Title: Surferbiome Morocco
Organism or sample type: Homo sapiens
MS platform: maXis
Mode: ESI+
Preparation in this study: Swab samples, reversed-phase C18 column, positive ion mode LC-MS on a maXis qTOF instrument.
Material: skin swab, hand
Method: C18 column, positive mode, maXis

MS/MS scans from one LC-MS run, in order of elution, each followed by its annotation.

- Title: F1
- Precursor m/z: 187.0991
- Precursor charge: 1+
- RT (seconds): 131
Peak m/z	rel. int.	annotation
85.9577	799
88.0810	726
95.0854	1937	C7H11+
97.9924	1041
101.0246	726	C4H5O3+
105.0721	1114	C8H9+
119.1050	799
123.0832	7168	C8H11O+
124.0812	751
125.0998	823
126.0658	775
135.0801	775
141.0922	2385	C8H13O2+
142.0958	739
142.1286	1005
143.0998	763
145.9361	763
149.9619	787
151.0773	10000	C9H11O2+
153.0912	823
156.0349	859
156.0796	751
159.9728	739
163.9700	1066
169.0880	9287	C9H13O3+
170.1127	763
171.1035	1356
187.0990	8779	C9H15O4+ precursor
$$$$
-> Best ion formula, uncertain: C9H15O4+. Estimated probability 0.81.

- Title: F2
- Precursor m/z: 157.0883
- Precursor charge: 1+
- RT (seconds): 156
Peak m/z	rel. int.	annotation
79.9931	773
83.0877	10000	C6H11+
84.0881	1472
85.0753	712
87.0797	650	C5H11O+
93.0726	871
95.0493	871	C6H7O+
97.0677	786
99.0824	920	C6H11O+
110.9806	786
111.0825	5913	C7H11O+
112.0879	1068
113.0966	1595	C7H13O+
113.9636	613
118.8902	834
121.0665	1202	C8H9O+
124.0495	798
125.0056	847
128.1230	834
129.0983	1141
130.0938	810
131.9813	626
132.9331	933
139.0764	1841	C8H11O2+
141.0972	2111
149.0163	626
153.9806	724
157.0878	4319	C8H13O3+ precursor
$$$$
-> Composition C8H13O3+; not identified further. Estimated probability 1.00.
Candidates, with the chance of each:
  Suberic acid, O=C(O)CCCCCCC(=O)O as [M+H-H2O]+ 14%
  3,3,5-trimethyloxane-2,6-dione, CC1CC(C)(C)C(=O)OC1=O as [M+H]+ 7%
  3,3,5,5-tetramethyloxolane-2,4-dione, CC1(C)OC(=O)C(C)(C)C1=O as [M+H]+ 4%
  other 75%

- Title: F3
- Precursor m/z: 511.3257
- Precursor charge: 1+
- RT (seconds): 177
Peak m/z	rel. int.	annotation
181.0517	2040	C9H9O4+
267.1581	10000	C13H24NaO4+
268.1614	1930
269.1596	470	C11H25O7+
325.0851	424
343.1029	504
509.2592	482
$$$$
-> Composition C26H48NaO8+; not identified further. Estimated probability 0.98.

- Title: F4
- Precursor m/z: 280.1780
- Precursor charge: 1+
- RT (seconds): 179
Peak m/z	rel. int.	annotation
97.1025	1304	C7H13+
99.0463	462	C5H7O2+
109.1059	474
125.0996	2460
136.0800	409
143.1072	458	C8H15O2+
171.1052	1512
189.1143	1804	C9H17O4+
227.1298	4763	C12H19O4+
228.1337	872
245.1409	10000	C12H21O5+
246.1440	1766
263.1501	773	C12H23O6+
264.1644	508
$$$$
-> Ion C12H26NO6+, likely [M+NH4]+ of C12H22O6; structure open. Estimated probability 0.95.

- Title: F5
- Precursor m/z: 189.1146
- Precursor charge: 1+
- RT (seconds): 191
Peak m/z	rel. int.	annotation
79.0544	857	C6H7+
87.0485	912
93.0703	898	C7H9+
97.1025	2681	C7H13+
98.1262	789
99.0812	898	C6H11O+
101.0642	939
101.0961	1470	C6H13O+
106.8481	1021
109.1012	925	C8H13+
111.0496	2380
111.0643	1198
125.0988	4734	C8H13O+
129.1285	952
135.0130	776
143.1086	1415	C8H15O2+
143.9973	776
145.9504	844
153.0926	2177	C9H13O2+
154.0990	1061
158.0426	1061
166.9796	803
171.1029	10000	C9H15O3+
172.1046	2109
173.1198	2163
178.0884	857
179.0628	1047
189.1139	6846	C9H17O4+ precursor
$$$$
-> Composition C9H17O4+; not identified further. Estimated probability 0.98.

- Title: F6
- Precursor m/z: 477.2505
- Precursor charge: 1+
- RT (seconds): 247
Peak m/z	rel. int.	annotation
105.0348	1276	C7H5O+
117.0931	1998	C6H13O2+
163.0781	10000	C10H11O2+
164.0816	1007
239.1305	7578	C13H19O4+
240.1322	1037
457.2469	623
475.2654	406
$$$$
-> Composition C26H37O8+; not identified further. Class: Benzene and substituted derivatives. Estimated probability 0.99.

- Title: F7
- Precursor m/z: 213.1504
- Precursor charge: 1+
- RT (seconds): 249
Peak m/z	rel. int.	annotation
85.0294	2266	C4H5O2+
85.0440	1193
95.0879	1891	C7H11+
106.0406	2180
107.0863	1244	C8H11+
107.1050	1022
110.1089	1073
119.0939	1278
121.1064	1636
125.9897	954
133.1066	1176
135.0845	971
135.1168	971	C10H15+
136.1252	1414
149.0611	3918
149.1337	1891	C11H17+
150.0655	3594
150.1345	971
153.0888	1244
153.1306	1550
159.1179	1005	C12H15+
167.1435	1090	C11H19O+
171.1026	971	C9H15O3+
176.1596	971
177.1345	1414
195.1406	10000	C12H19O2+
197.1223	903
213.1504	1414	C12H21O3+ precursor
$$$$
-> Composition C12H21O3+; not identified further. Estimated probability 0.99.

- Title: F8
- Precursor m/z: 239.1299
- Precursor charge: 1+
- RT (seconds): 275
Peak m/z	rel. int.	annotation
85.0257	767
87.9279	662
93.0711	732	C7H9+
94.0691	581
99.0439	604	C5H7O2+
100.0812	639
105.0355	5459	C7H5O+
117.0927	1719	C6H13O2+
123.0484	732
123.1168	790	C9H15+
131.0897	558
133.0888	790	C6H13O3+
139.1157	627
149.1035	639
163.0778	10000	C10H11O2+
164.0823	1231
165.0829	569
169.0226	801
193.1210	720
211.1507	627
218.0956	859
219.1337	790
220.0999	604
221.1422	604
227.1060	569
228.0926	685
229.1717	697
239.1266	999
$$$$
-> Ion C13H19O4+, likely [M+H]+ of C13H18O4; structure open. Class: Benzene and substituted derivatives. Estimated probability 0.91.
Candidates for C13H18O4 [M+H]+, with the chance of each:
  1-(2-hydroxypropoxy)propan-2-yl benzoate, CC(O)COCC(C)OC(=O)c1ccccc1 38%
  1-(1-hydroxypropan-2-yloxy)propan-2-yl benzoate, CC(CO)OCC(C)OC(=O)c1ccccc1 11%
  other 51%

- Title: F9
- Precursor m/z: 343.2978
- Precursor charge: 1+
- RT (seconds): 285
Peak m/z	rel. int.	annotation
105.0358	681	C7H5O+
163.0775	1649	C10H11O2+
240.2348	10000	C15H30NO+
241.2374	1948
343.2969	1321	C19H39N2O3+ precursor
$$$$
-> Composition C19H39N2O3+; not identified further. Class: Carboxylic acids and derivatives. Estimated probability 1.00.

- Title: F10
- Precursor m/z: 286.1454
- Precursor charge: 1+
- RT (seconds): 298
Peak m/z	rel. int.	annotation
95.0879	392	C7H11+
105.8517	360
107.0557	338
112.0782	360	C6H10NO+
113.1006	365
121.1003	387
123.1190	349	C9H15+
127.1123	403	C8H15O+
130.0879	354	C6H12NO2+
134.0997	354
135.0461	753	C8H7O2+
171.0446	1232	C11H7O2+
173.0611	600	C11H9O2+
188.1097	333	C12H14NO+
191.1180	409
191.1922	354
197.0275	354
201.0568	6807	C12H9O3+
202.0613	1178
206.2117	387
240.2318	758
251.2053	829
254.2523	387
266.1414	365
267.1607	387
276.3391	349
283.1314	376
286.1457	10000	C17H20NO3+ precursor
$$$$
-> Composition C17H20NO3+; not identified further. Class: Benzodioxoles. Estimated probability 1.00.

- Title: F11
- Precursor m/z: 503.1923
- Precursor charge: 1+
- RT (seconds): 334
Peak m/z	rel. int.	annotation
105.0358	553	C7H5O+
149.0621	10000	C9H9O2+
150.0664	841
193.0887	1636	C11H13O3+
293.1049	1180	C15H17O6+
294.1104	656
337.1302	1431	C17H21O7+
$$$$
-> Ion C26H31O10+, likely [M+H]+ of C26H30O10; structure open. Estimated probability 0.94.
Candidates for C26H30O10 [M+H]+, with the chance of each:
  O=C(CCC(=O)OCCOCCOC(=O)c1ccccc1)OCCOCCOC(=O)c1ccccc1 (in silico) 22%
  other 78%

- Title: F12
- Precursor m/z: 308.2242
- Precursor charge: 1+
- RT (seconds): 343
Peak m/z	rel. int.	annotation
99.0827	1375	C6H11O+
107.0907	705
111.0798	693	C7H11O+
111.0956	1039
125.1014	2976
126.1035	776
138.1281	1493	C9H16N+
160.9916	825
163.0267	741
164.1089	4541	C10H14NO+
165.1127	1207
165.1325	693
171.1010	717
180.1127	729
181.1546	729
189.1116	717
192.1407	10000	C12H18NO+
207.1318	908
210.1426	729
211.1345	753	C12H19O3+
219.0954	812
241.8892	1027
248.1684	825	C15H22NO2+
262.2179	1493	C17H28NO+
290.2138	8018	C18H28NO2+
291.2129	1315
293.2130	1887
308.2260	6919	C18H30NO3+ precursor
$$$$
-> Composition C18H30NO3+; not identified further. Estimated probability 0.97.

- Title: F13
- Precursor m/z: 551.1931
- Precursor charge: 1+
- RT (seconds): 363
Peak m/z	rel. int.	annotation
105.0351	1035	C7H5O+
149.0626	10000	C9H9O2+
150.0654	861
193.0887	3210	C11H13O3+
194.0900	470
341.1051	771	C19H17O6+
$$$$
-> Ion C30H31O10+, likely [M+H]+ of C30H30O10; structure open. Class: Benzene and substituted derivatives. Estimated probability 0.98.
Candidates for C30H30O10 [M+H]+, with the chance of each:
  O=C(OCCOCCOC(=O)c1ccccc1C(=O)OCCOCCOC(=O)c1ccccc1)c1ccccc1 (in silico) 22%
  other 78%

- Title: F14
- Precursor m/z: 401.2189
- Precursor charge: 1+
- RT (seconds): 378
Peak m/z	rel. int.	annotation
97.0303	925	C5H5O2+
113.0253	579	C5H5O3+
123.0101	2529
133.0888	643	C6H13O3+
141.0208	5439	C6H5O4+
159.0314	4326	C6H7O5+
163.0761	1429	C10H11O2+
169.0158	6587	C7H5O5+
170.0192	919
187.0267	8550	C7H7O6+
188.0307	1344
197.0101	1110	C8H5O6+
215.0206	9624	C8H7O7+
216.0222	1190
225.0787	616	C11H13O5+
233.0348	510
243.0896	2610	C11H15O6+
271.0837	10000	C12H15O7+
272.0887	754
283.2661	1350
284.2669	547
289.0919	664	C12H17O8+
296.2935	500
297.3004	473
299.1514	2195	C15H23O6+
327.1477	1089	C16H23O7+
345.1593	547	C16H25O8+
401.2206	1084	C20H33O8+ precursor
$$$$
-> Ion C20H33O8+, likely [M+H]+ of C20H32O8; structure open. Class: Carboxylic acids and derivatives. Estimated probability 0.96.

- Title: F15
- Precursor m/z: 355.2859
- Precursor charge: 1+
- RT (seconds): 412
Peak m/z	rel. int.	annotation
91.0586	429
95.0888	797
99.0786	467
100.8763	343
109.1031	1483	C8H13+
119.0874	596	C9H11+
121.1031	663	C9H13+
123.1201	825
135.1160	434
139.1158	353
149.1350	496	C11H17+
149.1628	338
161.1353	649	C12H17+
163.1513	882	C12H19+
165.1662	553	C12H21+
175.1483	505	C13H19+
179.1831	496
189.1695	453
221.2251	329
245.2285	2900	C18H29+
256.1132	363
263.2402	5288	C18H31O+
264.2505	663
281.2557	505
331.3145	338
337.2770	2108
338.2746	863
355.2845	10000	C21H39O4+ precursor
$$$$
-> Level 3: C21H38O4 | [M+H]+ | MG 18:2 or isomer. Compound class: monoacylglycerol.

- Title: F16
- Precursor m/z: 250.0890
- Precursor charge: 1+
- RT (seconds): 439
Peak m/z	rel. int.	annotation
105.0377	1304
147.0443	402	C9H7O2+
176.0636	655
177.0722	1108	C14H9+
178.0803	630
181.0635	583
203.0763	1194
204.0824	3911	C15H10N+
205.0840	768
232.0786	10000	C16H10NO+
233.0791	1885
250.0892	4541	C16H12NO2+ precursor
$$$$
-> Composition C16H12NO2+; not identified further. Possibly formed in the source. Estimated probability 1.00.

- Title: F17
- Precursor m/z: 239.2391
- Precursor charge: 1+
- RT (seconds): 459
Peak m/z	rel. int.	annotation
81.0723	2690	C6H9+
83.0863	3833	C6H11+
85.1028	10000	C6H13+
91.0569	1700
95.0871	8882	C7H11+
96.0896	3452
97.0890	1142
97.1045	1675
99.0805	1447	C6H11O+
99.1200	2742
105.0395	1573
109.1034	3960	C8H13+
113.1356	1396
114.9864	1371
123.1189	6851	C9H15+
124.1245	1218
126.1325	1345
137.1365	3198
139.1500	3147	C10H19+
155.1864	1472
163.0753	3376
163.1000	1523
177.1079	1625
180.1873	1879
181.0556	1675
215.1877	1371
221.2309	2107
239.2421	2310
$$$$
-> Composition C16H31O+; not identified further. Estimated probability 0.97.

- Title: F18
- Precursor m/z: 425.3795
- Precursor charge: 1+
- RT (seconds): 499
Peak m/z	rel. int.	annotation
95.0871	2964	C7H11+
107.0883	1805
109.1031	3425	C8H13+
111.0849	1805
121.1005	2590	C9H13+
123.1189	1857	C9H15+
135.1188	1925	C10H15+
147.1194	2045	C11H15+
149.1358	4309
163.1483	2947	C12H19+
173.1346	3645	C13H17+
180.9908	2045
189.1653	2214	C14H21+
198.9990	2471
201.1651	1891	C15H21+
203.1818	2725	C15H23+
205.1969	4753	C15H25+
207.1734	2539
215.1803	2062	C16H23+
243.2108	3118	C18H27+
255.0606	1771
283.2473	3186	C21H31+
299.2715	2385
329.2869	4360	C23H37O+
408.3727	3425
409.3333	2180
423.3556	2062
425.3788	10000	C30H49O+ precursor
$$$$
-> Composition C30H49O+; not identified further. Class: Prenol lipids. Estimated probability 1.00.
